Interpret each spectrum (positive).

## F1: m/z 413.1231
strong (>30%): 207.0651 [C11H11O4+] 175.0389 [C10H7O3+] 147.0440 [C9H7O2+]
medium (5-30%): 193.0495 [C10H9O4+] 189.0546 [C11H9O3+] 179.0701 [C10H11O3+] 161.0596 [C10H9O2+] 131.0491 [C9H7O+] 129.0335 [C9H5O+] 119.0493 [C8H7O+] 91.0547 [C7H7+]
weak (<5%): 363.0855 335.0918 331.0614 303.0647 206.0573 205.0497 192.0413 191.0700 165.0547 [C9H9O3+] 151.0750 103.0546
Call: Composition C22H21O8+; not identified further. It comes off at 236 s.

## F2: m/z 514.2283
strong (>30%): 249.1482 [C15H21O3+] 231.1377 [C15H19O2+] 213.1273 [C15H17O+] 201.1272 [C14H17O+] 185.1324 [C14H17+] 109.0651 [C7H9O+]
medium (5-30%): 215.1429 [C15H19O+] 203.1431 [C14H19O+] 198.1038 [C14H14O+•] 175.1482 [C13H19+] 173.1324 [C13H17+] 173.0959 [C12H13O+] 157.1011 [C12H13+] 145.1011 [C11H13+] 143.0856 [C11H11+] 131.0856 [C10H11+] 127.0391 [C6H7O3+] 105.0703 [C8H9+] 85.0290 [C4H5O2+]
weak (<5%): 195.1166 175.1115 170.1087 161.0959 [C11H13O+] 159.1171 [C12H15+] 133.1012 123.0805 [C8H11O+] 119.0855 [C9H11+] 97.0288 [C5H5O2+]
Call: C24H36NO11+; most likely C24H32O11 as [M+NH4]+. No structure assigned. It comes off at 237 s.

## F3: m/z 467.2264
strong (>30%): 219.1743 [C15H23O+] 203.1793 [C15H23+] 201.1637 [C15H21+] 173.1324 [C13H17+] 159.1168 [C12H15+] 147.1167 [C11H15+] 145.1011 [C11H13+] 127.0390 [C6H7O3+] 119.0858 [C9H11+] 109.0286 [C6H5O2+] 95.0859 [C7H11+] 85.0290 [C4H5O2+]
medium (5-30%): 199.1477 [C15H19+] 187.1482 [C14H19+] 161.1322 [C12H17+] 159.0288 [C6H7O5+] 157.1011 [C12H13+] 133.1012 [C10H13+] 121.1014 [C9H13+] 109.1015 [C8H13+] 107.0858 [C8H11+] 105.0703 [C8H9+] 105.0186 [C3H5O4+] 99.0445 [C5H7O2+] 97.0288 [C5H5O2+] 87.0081 [C3H3O3+] 81.0704 [C6H9+] 81.0340 [C5H5O+]
Call: Composition C24H35O9+; not identified further. It comes off at 241 s.

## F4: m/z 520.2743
strong (>30%): 203.1794 [C15H23+] 97.0288 [C5H5O2+]
medium (5-30%): 231.1745 [C16H23O+] 221.1898 [C15H25O+] 219.1743 [C15H23O+] 201.1641 [C15H21+] 175.1485 [C13H19+] 161.1323 [C12H17+] 147.1168 [C11H15+] 143.0339 [C6H7O4+] 133.1016 [C10H13+] 123.1172 [C9H15+] 121.1016 [C9H13+] 119.0858 [C9H11+] 109.1016 [C8H13+] 107.0858 [C8H11+] 105.0702 [C8H9+] 95.0860 [C7H11+] 81.0705 [C6H9+]
weak (<5%): 358.1188 271.1301 173.1328 145.1013 [C11H13+] 135.1167 127.0392 125.0238 [C6H5O3+] 105.0189 93.0706
Call: C24H42NO11+; most likely C24H38O11 as [M+NH4]+. No structure assigned. Class: Prenol lipids. It comes off at 241 s.

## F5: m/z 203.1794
strong (>30%): 203.1793 [precursor] 147.1167 [C11H15+ (C4H8 lost)] 109.1014 [C8H13+ (C7H10 lost)] 107.0858 [C8H11+ (C7H12 lost)] 95.0859 [C7H11+ (C8H12 lost)]
medium (5-30%): 175.1480 [C13H19+ (C2H4 lost)] 161.1324 [C12H17+ (C3H6 lost)] 133.1012 [C10H13+ (C5H10 lost)] 123.1170 [C9H15+ (C6H8 lost)] 121.1013 [C9H13+ (C6H10 lost)] 119.0857 [C9H11+ (C6H12 lost)] 105.0702 [C8H9+ (C7H14 lost)] 93.0703 [C7H9+ (C8H14 lost)] 91.0547 [C7H7+ (C8H16 lost)] 81.0704 [C6H9+ (C9H14 lost)]
weak (<5%): 159.1168 145.1010 135.1167 [C10H15+ (C5H8 lost)] 83.0861 79.0547 [C6H7+ (C9H16 lost)]
Call: Composition C15H23+; not identified further. It comes off at 242 s.

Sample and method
Organism: Stachytarpheta cayennensis
Acquired on: Q Exactive
Sample metadata: latitude and longitude as deposited: 21.63 N, 158.05 W; extract: methanol-water (4:1); material: plant; method: C18 reverse phase, positive mode, Q Exactive
Dataset: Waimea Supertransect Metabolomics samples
